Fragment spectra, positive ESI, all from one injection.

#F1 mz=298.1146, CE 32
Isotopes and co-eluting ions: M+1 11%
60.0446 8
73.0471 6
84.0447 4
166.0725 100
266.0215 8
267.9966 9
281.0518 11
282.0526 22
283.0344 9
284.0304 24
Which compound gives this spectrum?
Ion formula C11H16N5O5+; adduct and structure open. Likely class: Purine nucleosides. Retention 227 s.
Fragment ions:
- m/z 60.0446 C2H6NO+
- m/z 84.0447 C4H6NO+
- m/z 166.0725 C6H8N5O+

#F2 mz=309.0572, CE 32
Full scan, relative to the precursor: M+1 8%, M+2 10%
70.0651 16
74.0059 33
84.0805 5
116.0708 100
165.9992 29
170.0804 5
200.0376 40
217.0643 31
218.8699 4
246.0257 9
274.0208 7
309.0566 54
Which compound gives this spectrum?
Ion C10H17N2O5S2+, likely [M+H]+ of C10H16N2O5S2; structure open. Likely class: Carboxylic acids and derivatives. Retention 224 s.
Fragment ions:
- m/z 70.0651 C4H8N+
- m/z 74.0059 C2H4NS+
- m/z 84.0805 C5H10N+
- m/z 116.0708 C5H10NO2+
- m/z 165.9992 C4H8NO2S2+
- m/z 170.0804 C8H12NO3+
- m/z 200.0376 C8H10NO3S+
- m/z 217.0643 C8H13N2O3S+ loss of C2H4O2S
- m/z 246.0257 C9H12NO3S2+ loss of CH5NO2
- m/z 274.0208 C10H12NO4S2+ loss of H2O + NH3
- m/z 309.0566 C10H17N2O5S2+ (precursor)
Ranked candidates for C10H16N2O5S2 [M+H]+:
- NC(CSSCC(=O)O)C(=O)N1CCCC1C(=O)O (in silico): 0.22
- something else: 0.78

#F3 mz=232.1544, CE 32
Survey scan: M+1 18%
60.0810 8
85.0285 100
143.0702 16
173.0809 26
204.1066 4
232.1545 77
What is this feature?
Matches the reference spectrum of CAR 4:0: C11H22NO4, ion [M]+. Class: acylcarnitine. Retention 234 s.
Fragment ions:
- m/z 60.0810 C3H10N+
- m/z 85.0285 C4H5O2+
- m/z 173.0809 C8H13O4+ loss of C3H9N
- m/z 232.1545 C11H22NO4+ (precursor)

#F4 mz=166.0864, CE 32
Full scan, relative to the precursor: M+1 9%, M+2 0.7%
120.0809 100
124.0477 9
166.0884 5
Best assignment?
Phenylalanine, C9H11NO2, [M+H]+, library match (level 2). SMILES NC(Cc1ccccc1)C(=O)O. Belongs to Organic acids and derivatives / Carboxylic acids and derivatives. Retention 227 s.
Fragment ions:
- m/z 120.0809 C8H10N+ loss of CH2O2
- m/z 166.0884 C9H12NO2+ (precursor)

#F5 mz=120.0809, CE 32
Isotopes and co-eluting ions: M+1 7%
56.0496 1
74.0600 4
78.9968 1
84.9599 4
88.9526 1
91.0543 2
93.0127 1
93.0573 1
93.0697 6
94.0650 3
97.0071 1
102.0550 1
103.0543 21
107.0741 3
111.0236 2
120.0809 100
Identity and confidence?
Ion formula C8H10N+; adduct and structure open. Possibly formed in the source. Retention 224 s.
Fragment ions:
- m/z 56.0496 C3H6N+ loss of C5H4
- m/z 91.0543 C7H7+ loss of CH3N
- m/z 93.0697 C7H9+ loss of HCN
- m/z 94.0650 C6H8N+ loss of C2H2
- m/z 103.0543 C8H7+ loss of NH3
- m/z 120.0809 C8H10N+ (precursor)

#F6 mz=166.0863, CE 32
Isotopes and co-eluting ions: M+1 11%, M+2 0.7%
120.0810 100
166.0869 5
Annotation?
Level 2: Phenylalanine | C9H11NO2 | [M+H]+ | NC(Cc1ccccc1)C(=O)O No standard was run, so an isomer is possible. (Organic acids and derivatives > Carboxylic acids and derivatives). Retention 231 s.
Fragment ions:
- m/z 120.0810 C8H10N+ loss of CH2O2
- m/z 166.0869 C9H12NO2+ (precursor)

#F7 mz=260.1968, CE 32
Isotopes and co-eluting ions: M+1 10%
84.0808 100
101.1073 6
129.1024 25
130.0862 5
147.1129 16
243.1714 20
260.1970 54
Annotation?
Level 2: H-Lys-Leu-OH | C12H25N3O3 | [M+H]+ | CC(C)CC(NC(=O)C(N)CCCCN)C(=O)O Ambiguous: Lysyl-Isoleucine (CCC(C)C(NC(=O)C(N)CCCCN)C(=O)O) fits too. (Organic acids and derivatives > Carboxylic acids and derivatives). Retention 234 s.
Fragment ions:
- m/z 84.0808 C5H10N+
- m/z 101.1073 C5H13N2+
- m/z 129.1024 C6H13N2O+
- m/z 130.0862 C6H12NO2+
- m/z 147.1129 C6H15N2O2+
- m/z 243.1714 C12H23N2O3+ loss of NH3
- m/z 260.1970 C12H26N3O3+ (precursor)

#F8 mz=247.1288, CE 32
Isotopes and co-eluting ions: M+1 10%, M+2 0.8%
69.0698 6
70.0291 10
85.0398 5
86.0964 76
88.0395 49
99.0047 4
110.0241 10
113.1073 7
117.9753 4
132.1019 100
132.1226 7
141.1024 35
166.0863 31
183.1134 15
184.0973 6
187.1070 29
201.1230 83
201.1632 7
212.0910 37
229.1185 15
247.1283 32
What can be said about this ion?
Tentative: aspartylleucine (C10H18N2O5, [M+H]+), O=C(NC(CC(C)C)C(=O)O)C(N)CC(=O)O, or a close isomer. Class: Organic acids and derivatives > Carboxylic acids and derivatives. Retention 238 s.
Fragment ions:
- m/z 69.0698 C5H9+
- m/z 70.0291 C3H4NO+
- m/z 85.0398 C3H5N2O+
- m/z 86.0964 C5H12N+
- m/z 88.0395 C3H6NO2+
- m/z 110.0241 C5H4NO2+
- m/z 113.1073 C6H13N2+
- m/z 132.1019 C6H14NO2+
- m/z 141.1024 C7H13N2O+
- m/z 166.0863 C9H12NO2+ loss of CH7NO3
- m/z 183.1134 C9H15N2O2+ loss of CH2O2 + H2O
- m/z 184.0973 C9H14NO3+ loss of CH5NO2
- m/z 187.1070 C8H15N2O3+ loss of C2H4O2
- m/z 201.1230 C9H17N2O3+ loss of CH2O2
- m/z 212.0910 C10H14NO4+ loss of H2O + NH3
- m/z 229.1185 C10H17N2O4+ loss of H2O
- m/z 247.1283 C10H19N2O5+ (precursor)

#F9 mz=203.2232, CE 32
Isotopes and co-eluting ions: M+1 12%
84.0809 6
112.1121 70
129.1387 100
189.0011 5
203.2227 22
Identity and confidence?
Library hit: Spermine; C10H26N4; [M+H]+; C(CCCNCCCN)NCCCN. (Organic nitrogen compounds > Organonitrogen compounds). Retention 224 s.
Fragment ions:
- m/z 84.0809 C5H10N+
- m/z 129.1387 C7H17N2+ from *CCCCNCCCN
- m/z 203.2227 C10H27N4+ (precursor)

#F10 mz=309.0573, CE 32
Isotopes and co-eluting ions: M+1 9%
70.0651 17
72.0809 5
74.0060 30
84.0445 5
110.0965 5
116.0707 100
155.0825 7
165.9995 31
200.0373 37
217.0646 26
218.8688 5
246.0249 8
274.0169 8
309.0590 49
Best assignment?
Ion C10H17N2O5S2+, likely [M+H]+ of C10H16N2O5S2; structure open. Likely class: Carboxylic acids and derivatives. Retention 233 s.
Fragment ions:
- m/z 70.0651 C4H8N+
- m/z 72.0809 C4H10N+
- m/z 74.0060 C2H4NS+
- m/z 84.0445 C4H6NO+
- m/z 110.0965 C7H12N+
- m/z 116.0707 C5H10NO2+
- m/z 155.0825 C7H11N2O2+
- m/z 165.9995 C4H8NO2S2+
- m/z 200.0373 C8H10NO3S+
- m/z 217.0646 C8H13N2O3S+ loss of C2H4O2S
- m/z 246.0249 C9H12NO3S2+ loss of CH5NO2
- m/z 309.0590 C10H17N2O5S2+ (precursor)
Ranked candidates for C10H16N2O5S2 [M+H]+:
- NC(CSSCC(=O)O)C(=O)N1CCCC1C(=O)O (in silico): 0.22
- something else: 0.78

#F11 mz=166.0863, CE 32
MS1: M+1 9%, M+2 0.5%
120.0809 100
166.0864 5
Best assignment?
[M+H]+, C9H11NO2, NC(Cc1ccccc1)C(=O)O, Phenylalanine [level 2]. Belongs to Organic acids and derivatives > Carboxylic acids and derivatives. Possibly an in-source product of F8. Retention 238 s.
Fragment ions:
- m/z 120.0809 C8H10N+ loss of CH2O2
- m/z 166.0864 C9H12NO2+ (precursor)

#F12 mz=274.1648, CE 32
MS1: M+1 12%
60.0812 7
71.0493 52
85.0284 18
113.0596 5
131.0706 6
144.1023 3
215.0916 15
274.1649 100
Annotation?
Ion C13H24NO5+, likely [M+H]+ of C13H23NO5; structure open. Retention 225 s.
Fragment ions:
- m/z 60.0812 C3H10N+
- m/z 71.0493 C4H7O+
- m/z 85.0284 C4H5O2+
- m/z 113.0596 C6H9O2+
- m/z 131.0706 C6H11O3+
- m/z 144.1023 C7H14NO2+
- m/z 215.0916 C10H15O5+ loss of C3H9N
- m/z 274.1649 C13H24NO5+ (precursor)

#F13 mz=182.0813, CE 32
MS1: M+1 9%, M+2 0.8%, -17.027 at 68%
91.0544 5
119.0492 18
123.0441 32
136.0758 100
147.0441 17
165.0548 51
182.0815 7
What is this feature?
Neutral formula C9H11NO3 ([M+H]+); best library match Tyrosine, SMILES NC(Cc1ccc(O)cc1)C(=O)O. Isomers are not excluded. Belongs to Carboxylic acids and derivatives. Retention 227 s.
Fragment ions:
- m/z 91.0544 C7H7+ loss of C2H5NO3
- m/z 119.0492 C8H7O+ loss of CH5NO2
- m/z 123.0441 C7H7O2+ loss of C2H5NO
- m/z 136.0758 C8H10NO+ loss of CH2O2
- m/z 147.0441 C9H7O2+ loss of H2O + NH3
- m/z 165.0548 C9H9O3+ loss of NH3
- m/z 182.0815 C9H12NO3+ (precursor)

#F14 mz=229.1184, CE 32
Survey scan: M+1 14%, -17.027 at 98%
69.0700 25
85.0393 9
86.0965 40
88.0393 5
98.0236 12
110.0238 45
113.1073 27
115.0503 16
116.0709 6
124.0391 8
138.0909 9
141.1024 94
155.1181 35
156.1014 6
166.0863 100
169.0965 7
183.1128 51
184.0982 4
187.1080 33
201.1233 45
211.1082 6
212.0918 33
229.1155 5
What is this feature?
Ion formula C10H17N2O4+; adduct and structure open. Likely class: Carboxylic acids and derivatives. Retention 237 s.
Fragment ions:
- m/z 69.0700 C5H9+
- m/z 85.0393 C3H5N2O+
- m/z 86.0965 C5H12N+
- m/z 88.0393 C3H6NO2+
- m/z 98.0236 C4H4NO2+
- m/z 110.0238 C5H4NO2+
- m/z 113.1073 C6H13N2+
- m/z 115.0503 C4H7N2O2+
- m/z 116.0709 C5H10NO2+
- m/z 124.0391 C6H6NO2+
- m/z 138.0909 C8H12NO+ loss of C2H5NO3
- m/z 141.1024 C7H13N2O+ loss of C3H4O3
- m/z 155.1181 C8H15N2O+ loss of C2H2O3
- m/z 156.1014 C8H14NO2+ loss of C2H3NO2
- m/z 166.0863 C9H12NO2+ loss of CH5NO2
- m/z 169.0965 C8H13N2O2+ loss of C2H4O2
- m/z 183.1128 C9H15N2O2+ loss of CH2O2
- m/z 187.1080 C8H15N2O3+ loss of C2H2O
- m/z 201.1233 C9H17N2O3+ loss of CO
- m/z 211.1082 C10H15N2O3+ loss of H2O
- m/z 212.0918 C10H14NO4+ loss of NH3

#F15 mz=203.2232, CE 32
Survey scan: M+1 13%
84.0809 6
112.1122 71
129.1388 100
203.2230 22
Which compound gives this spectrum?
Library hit: Spermine; C10H26N4; [M+H]+; NCCCNCCCCNCCCN. Class: Organic nitrogen compounds / Organonitrogen compounds. Retention 232 s.
Fragment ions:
- m/z 84.0809 C5H10N+
- m/z 129.1388 C7H17N2+ from *CCCCNCCCN
- m/z 203.2230 C10H27N4+ (precursor)

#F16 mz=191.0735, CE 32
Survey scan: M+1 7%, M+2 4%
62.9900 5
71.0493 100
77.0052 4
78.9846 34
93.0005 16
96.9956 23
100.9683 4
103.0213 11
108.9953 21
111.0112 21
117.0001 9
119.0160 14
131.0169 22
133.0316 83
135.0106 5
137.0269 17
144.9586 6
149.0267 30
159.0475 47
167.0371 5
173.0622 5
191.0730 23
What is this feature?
Precursor ion composition C8H15O3S+; no structure assigned. Retention 231 s.
Fragment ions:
- m/z 62.9900 CH3OS+
- m/z 71.0493 C4H7O+
- m/z 77.0052 C2H5OS+
- m/z 78.9846 CH3O2S+
- m/z 93.0005 C2H5O2S+ loss of C6H10O
- m/z 96.9956 CH5O3S+ loss of C7H10
- m/z 100.9683 C3HO2S+ loss of C5H14O
- m/z 103.0213 C4H7OS+ loss of C4H8O2
- m/z 108.9953 C2H5O3S+ loss of C6H10
- m/z 111.0112 C2H7O3S+ loss of C6H8
- m/z 117.0001 C4H5O2S+ loss of C4H10O
- m/z 119.0160 C4H7O2S+ loss of C4H8O
- m/z 131.0169 C5H7O2S+ loss of C3H8O
- m/z 133.0316 C5H9O2S+ loss of C3H6O
- m/z 135.0106 C4H7O3S+ loss of C4H8
- m/z 137.0269 C4H9O3S+ loss of C4H6
- m/z 149.0267 C5H9O3S+ loss of C3H6
- m/z 159.0475 C7H11O2S+ loss of CH4O
- m/z 191.0730 C8H15O3S+ (precursor)

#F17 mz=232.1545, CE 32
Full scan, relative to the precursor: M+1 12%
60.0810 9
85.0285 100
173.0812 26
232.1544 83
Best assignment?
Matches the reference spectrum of CAR 4:0: C11H22NO4, ion [M]+. (acylcarnitine). Retention 230 s.
Fragment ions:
- m/z 60.0810 C3H10N+
- m/z 85.0285 C4H5O2+
- m/z 173.0812 C8H13O4+ loss of C3H9N
- m/z 232.1544 C11H22NO4+ (precursor)

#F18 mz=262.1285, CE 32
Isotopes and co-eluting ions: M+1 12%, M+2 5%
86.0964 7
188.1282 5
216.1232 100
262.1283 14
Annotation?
Ion C11H20NO6+, likely [M+H]+ of C11H19NO6; structure open. Likely class: Carboxylic acids and derivatives. Retention 233 s.
Fragment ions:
- m/z 86.0964 C5H12N+
- m/z 188.1282 C9H18NO3+ loss of C2H2O3
- m/z 216.1232 C10H18NO4+ loss of CH2O2
- m/z 262.1283 C11H20NO6+ (precursor)

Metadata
Species: Homo sapiens
Acquired on: Thermo Q Exactive HF-X Orbitrap
Preparation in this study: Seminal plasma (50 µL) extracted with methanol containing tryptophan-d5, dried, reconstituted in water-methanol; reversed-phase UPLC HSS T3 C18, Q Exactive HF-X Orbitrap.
Clinical group: low semen quality
Birth outcome: Live birth
Material: seminal plasma
This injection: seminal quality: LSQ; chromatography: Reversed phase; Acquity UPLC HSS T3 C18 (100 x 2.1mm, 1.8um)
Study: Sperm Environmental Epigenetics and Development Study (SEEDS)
